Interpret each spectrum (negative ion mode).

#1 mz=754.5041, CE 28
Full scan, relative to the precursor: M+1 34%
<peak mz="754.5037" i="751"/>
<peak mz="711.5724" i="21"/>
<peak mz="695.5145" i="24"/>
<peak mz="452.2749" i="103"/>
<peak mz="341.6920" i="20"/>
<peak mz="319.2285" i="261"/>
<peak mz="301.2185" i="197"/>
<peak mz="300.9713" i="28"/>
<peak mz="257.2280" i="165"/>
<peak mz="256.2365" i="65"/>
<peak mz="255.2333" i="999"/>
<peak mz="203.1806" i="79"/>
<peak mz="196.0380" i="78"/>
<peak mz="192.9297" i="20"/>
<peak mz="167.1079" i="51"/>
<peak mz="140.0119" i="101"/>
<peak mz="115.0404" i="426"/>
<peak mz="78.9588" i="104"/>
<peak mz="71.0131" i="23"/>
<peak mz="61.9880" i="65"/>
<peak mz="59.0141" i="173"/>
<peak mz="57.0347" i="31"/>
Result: Main product ions: 319.2285 C20H31O3-, 301.2185 C20H29O2-, 257.2280 C19H29-, 255.2333 C16H31O2-, 115.0404 C5H7O3-, 59.0141 C2H3O2-. Likely formula C41H74NO9P ([M-H]-, ion C41H73NO9P-). Class: Glycerophospholipids. Observed at 477 s.

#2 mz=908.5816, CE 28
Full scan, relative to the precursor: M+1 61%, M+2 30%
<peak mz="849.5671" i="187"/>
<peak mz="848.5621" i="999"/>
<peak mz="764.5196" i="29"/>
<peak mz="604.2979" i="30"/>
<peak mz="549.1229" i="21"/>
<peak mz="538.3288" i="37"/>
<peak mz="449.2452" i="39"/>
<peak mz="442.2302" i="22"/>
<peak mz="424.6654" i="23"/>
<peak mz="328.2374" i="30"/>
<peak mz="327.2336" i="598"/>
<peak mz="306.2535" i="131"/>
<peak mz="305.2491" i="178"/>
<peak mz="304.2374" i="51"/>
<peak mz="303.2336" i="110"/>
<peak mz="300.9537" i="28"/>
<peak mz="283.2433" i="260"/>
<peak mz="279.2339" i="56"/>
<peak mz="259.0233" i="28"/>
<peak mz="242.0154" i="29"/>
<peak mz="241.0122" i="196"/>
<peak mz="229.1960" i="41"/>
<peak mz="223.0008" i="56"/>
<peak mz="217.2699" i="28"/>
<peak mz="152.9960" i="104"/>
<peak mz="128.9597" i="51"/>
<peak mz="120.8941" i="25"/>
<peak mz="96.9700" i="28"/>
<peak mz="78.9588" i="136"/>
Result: Unknown. Observed at 478 s.

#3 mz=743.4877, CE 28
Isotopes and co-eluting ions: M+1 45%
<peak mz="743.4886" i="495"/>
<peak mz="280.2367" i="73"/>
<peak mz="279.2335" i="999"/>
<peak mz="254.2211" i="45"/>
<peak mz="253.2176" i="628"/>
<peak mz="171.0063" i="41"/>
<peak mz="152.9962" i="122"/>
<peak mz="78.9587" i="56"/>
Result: Fragment formulas: 279.2335 C18H31O2-, 253.2176 C16H29O2-. Level 3: PG 16:1_18:2 | C40H73O10P | [M-H]-. Observed at 478 s.

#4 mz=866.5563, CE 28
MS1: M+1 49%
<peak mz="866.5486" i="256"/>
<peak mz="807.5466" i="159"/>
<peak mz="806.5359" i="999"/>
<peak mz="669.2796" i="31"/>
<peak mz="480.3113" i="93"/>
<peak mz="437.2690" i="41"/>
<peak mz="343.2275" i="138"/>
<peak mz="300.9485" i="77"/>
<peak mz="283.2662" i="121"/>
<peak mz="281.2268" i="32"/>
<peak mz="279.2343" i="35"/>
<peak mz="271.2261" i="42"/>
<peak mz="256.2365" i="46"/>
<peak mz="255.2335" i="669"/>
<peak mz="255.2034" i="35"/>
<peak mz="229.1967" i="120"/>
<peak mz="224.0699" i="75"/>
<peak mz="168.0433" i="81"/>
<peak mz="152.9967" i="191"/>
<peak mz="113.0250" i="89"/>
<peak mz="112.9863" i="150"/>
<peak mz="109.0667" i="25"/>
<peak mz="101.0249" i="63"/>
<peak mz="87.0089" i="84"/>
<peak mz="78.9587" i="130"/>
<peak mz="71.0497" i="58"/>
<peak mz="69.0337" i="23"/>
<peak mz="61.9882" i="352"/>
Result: Main product ions: 806.5359 C45H77NO9P-, 343.2275 C22H31O3-, 255.2335 C16H31O2-, 229.1967 C17H25-, 152.9967 C3H6O5P-, 78.9587 O3P-. Ion formula C47H81NO11P-; adduct and structure open. Class: Glycerophospholipids. Observed at 479 s.

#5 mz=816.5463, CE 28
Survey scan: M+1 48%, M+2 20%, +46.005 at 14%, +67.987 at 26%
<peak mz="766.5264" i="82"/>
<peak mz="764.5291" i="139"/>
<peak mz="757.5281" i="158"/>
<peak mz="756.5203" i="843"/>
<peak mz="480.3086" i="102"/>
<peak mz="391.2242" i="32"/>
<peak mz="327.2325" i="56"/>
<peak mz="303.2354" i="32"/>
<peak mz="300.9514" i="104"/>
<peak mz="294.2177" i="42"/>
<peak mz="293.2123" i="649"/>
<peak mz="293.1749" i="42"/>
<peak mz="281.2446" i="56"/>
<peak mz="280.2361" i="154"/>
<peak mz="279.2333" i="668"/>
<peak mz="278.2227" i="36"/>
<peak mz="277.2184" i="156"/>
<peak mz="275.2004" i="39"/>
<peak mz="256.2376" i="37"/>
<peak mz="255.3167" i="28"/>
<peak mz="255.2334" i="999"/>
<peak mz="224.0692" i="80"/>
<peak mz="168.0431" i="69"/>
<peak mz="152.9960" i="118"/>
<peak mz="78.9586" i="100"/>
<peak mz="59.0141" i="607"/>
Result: Not annotated. Observed at 479 s.

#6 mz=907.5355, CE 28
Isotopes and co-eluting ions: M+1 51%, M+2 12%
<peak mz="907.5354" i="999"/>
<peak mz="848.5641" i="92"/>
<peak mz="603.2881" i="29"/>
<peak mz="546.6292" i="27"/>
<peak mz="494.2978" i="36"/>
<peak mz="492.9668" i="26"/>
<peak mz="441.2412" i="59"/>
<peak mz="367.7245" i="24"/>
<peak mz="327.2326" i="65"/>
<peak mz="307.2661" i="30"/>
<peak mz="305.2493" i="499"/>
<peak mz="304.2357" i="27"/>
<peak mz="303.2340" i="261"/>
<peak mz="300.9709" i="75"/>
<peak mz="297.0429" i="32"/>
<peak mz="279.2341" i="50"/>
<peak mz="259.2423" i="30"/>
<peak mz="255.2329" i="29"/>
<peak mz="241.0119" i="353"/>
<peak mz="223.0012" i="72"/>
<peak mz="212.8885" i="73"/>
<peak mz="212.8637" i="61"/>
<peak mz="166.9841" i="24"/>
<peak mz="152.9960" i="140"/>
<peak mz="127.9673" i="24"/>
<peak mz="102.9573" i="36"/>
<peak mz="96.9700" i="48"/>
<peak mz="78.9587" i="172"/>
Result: Fragments: 305.2493 C20H33O2-, 303.2340 C20H31O2-, 241.0119 C6H10O8P-. phosphatidylinositol; PI 20:3_20:4; C49H81O13P; [M-H]-. Observed at 480 s.

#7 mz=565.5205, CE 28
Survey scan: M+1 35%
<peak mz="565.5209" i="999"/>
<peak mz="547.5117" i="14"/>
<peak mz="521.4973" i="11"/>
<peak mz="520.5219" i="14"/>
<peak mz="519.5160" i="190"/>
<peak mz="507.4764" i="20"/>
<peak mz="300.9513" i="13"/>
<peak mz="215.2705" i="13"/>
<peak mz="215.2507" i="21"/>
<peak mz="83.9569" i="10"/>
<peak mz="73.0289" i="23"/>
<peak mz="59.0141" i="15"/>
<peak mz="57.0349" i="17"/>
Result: Ion formula C36H69O4-; adduct and structure open. Class: Fatty Acyls. Observed at 480 s.

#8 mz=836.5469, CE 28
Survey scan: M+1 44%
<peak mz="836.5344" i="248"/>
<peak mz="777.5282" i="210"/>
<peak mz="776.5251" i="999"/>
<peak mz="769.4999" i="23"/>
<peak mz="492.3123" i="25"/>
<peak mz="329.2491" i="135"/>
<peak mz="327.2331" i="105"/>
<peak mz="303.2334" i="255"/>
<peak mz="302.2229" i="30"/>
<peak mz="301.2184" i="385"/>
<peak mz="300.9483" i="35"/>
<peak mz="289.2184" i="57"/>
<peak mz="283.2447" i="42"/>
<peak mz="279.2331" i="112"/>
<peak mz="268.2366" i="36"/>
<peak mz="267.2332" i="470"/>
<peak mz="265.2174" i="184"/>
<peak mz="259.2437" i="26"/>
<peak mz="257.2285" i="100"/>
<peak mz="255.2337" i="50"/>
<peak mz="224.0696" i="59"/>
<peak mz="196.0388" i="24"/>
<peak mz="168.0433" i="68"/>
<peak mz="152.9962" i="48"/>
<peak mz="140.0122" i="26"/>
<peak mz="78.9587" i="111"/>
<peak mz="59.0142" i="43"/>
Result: Fragments: 776.5251 C44H75NO8P-, 267.2332 C17H31O2-. Lipid: PC 37:6 (C45H78NO8P, [M+HCOO]-). Sum composition; the individual chains are not resolved. Observed at 481 s.

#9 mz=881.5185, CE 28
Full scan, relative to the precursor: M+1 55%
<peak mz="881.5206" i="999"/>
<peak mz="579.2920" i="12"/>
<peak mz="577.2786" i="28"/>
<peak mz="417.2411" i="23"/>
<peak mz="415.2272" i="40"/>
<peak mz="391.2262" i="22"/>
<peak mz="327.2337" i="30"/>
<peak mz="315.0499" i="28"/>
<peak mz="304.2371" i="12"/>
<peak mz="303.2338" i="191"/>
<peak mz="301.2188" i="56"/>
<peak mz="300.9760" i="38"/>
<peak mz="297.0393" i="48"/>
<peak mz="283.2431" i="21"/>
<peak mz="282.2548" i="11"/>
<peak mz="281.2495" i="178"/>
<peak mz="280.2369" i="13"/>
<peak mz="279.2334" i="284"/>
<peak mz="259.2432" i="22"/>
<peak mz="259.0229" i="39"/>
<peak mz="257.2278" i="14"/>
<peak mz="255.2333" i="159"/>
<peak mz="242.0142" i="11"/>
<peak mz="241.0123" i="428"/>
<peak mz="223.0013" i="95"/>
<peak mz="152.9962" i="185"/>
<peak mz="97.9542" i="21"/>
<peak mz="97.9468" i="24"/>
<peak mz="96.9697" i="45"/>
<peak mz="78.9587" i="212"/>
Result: Fragment formulas: 303.2338 C20H31O2-, 281.2495 C18H33O2-, 279.2334 C18H31O2-, 241.0123 C6H10O8P-, 152.9962 C3H6O5P-, 78.9587 O3P-. Level 3: PI 18:2_20:4 | C47H79O13P | [M-H]-. Observed at 481 s.

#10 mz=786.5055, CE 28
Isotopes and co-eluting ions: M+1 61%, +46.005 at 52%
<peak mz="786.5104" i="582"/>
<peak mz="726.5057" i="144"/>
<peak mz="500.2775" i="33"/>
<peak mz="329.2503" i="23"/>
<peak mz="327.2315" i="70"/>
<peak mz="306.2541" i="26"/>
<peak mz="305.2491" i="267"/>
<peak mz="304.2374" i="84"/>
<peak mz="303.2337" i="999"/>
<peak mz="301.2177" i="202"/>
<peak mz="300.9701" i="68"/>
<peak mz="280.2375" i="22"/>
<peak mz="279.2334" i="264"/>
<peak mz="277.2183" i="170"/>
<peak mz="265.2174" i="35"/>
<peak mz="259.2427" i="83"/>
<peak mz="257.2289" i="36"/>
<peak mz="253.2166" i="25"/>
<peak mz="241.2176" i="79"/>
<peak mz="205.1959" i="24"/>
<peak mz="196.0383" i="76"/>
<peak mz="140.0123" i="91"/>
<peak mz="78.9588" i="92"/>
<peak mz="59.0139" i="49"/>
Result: Fragment formulas: 305.2491 C20H33O2-, 303.2337 C20H31O2-, 279.2334 C18H31O2-. [M-H]- of PE 20:4_20:4, C45H74NO8P (rule-based lipid annotation). Observed at 484 s.

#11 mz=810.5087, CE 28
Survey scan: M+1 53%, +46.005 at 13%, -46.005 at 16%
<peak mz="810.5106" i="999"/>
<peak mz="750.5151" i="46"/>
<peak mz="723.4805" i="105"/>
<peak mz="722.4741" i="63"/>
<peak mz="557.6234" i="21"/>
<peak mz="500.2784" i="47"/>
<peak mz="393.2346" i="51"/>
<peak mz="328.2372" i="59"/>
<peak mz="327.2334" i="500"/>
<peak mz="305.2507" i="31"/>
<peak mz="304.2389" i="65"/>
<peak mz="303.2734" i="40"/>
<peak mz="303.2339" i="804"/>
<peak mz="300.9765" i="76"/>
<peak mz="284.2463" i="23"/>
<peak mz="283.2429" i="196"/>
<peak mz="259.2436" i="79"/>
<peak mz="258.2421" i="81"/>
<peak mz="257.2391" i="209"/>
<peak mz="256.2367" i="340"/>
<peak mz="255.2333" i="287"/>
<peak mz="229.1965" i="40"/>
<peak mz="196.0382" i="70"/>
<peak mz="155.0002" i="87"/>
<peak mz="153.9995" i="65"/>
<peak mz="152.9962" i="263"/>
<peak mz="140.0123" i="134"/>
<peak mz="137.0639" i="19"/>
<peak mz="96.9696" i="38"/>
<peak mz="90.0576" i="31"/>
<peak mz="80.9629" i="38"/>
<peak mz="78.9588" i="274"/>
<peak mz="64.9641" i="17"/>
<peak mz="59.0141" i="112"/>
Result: Fragments: 327.2334 C22H31O2-, 303.2339 C20H31O2-. Level 3: PE 20:4_22:6 | C47H74NO8P | [M-H]-. Observed at 486 s.

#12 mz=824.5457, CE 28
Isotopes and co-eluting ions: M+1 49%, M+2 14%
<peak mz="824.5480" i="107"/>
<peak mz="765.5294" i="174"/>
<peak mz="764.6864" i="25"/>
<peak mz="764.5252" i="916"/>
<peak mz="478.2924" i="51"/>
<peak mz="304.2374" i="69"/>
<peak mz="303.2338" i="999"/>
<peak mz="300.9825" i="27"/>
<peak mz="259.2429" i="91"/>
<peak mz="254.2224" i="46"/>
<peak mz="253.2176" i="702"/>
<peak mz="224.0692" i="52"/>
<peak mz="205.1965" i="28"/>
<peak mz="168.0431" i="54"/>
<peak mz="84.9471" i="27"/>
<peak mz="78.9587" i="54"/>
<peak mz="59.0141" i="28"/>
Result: Assigned ions: 764.5252 C43H75NO8P-, 303.2338 C20H31O2-. phosphatidylcholine; PC 16:1_20:4; C44H78NO8P; [M+HCOO]-. Observed at 487 s.

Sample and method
Organism or sample type: Mus musculus
Acquired on: Thermo Q Exactive HF hybrid Orbitrap
Preparation in this study: Liver homogenised in PBS, SPLASH internal standards, Bligh-Dyer extraction, resuspended in methanol:chloroform 9:1; Vanquish UHPLC with Q Exactive HF, data-dependent acquisition, positive and negative ESI.
Study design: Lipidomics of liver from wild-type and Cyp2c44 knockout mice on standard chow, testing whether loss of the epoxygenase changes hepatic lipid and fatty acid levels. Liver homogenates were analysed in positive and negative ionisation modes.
Medium: standard chow diet
Material: liver
Study: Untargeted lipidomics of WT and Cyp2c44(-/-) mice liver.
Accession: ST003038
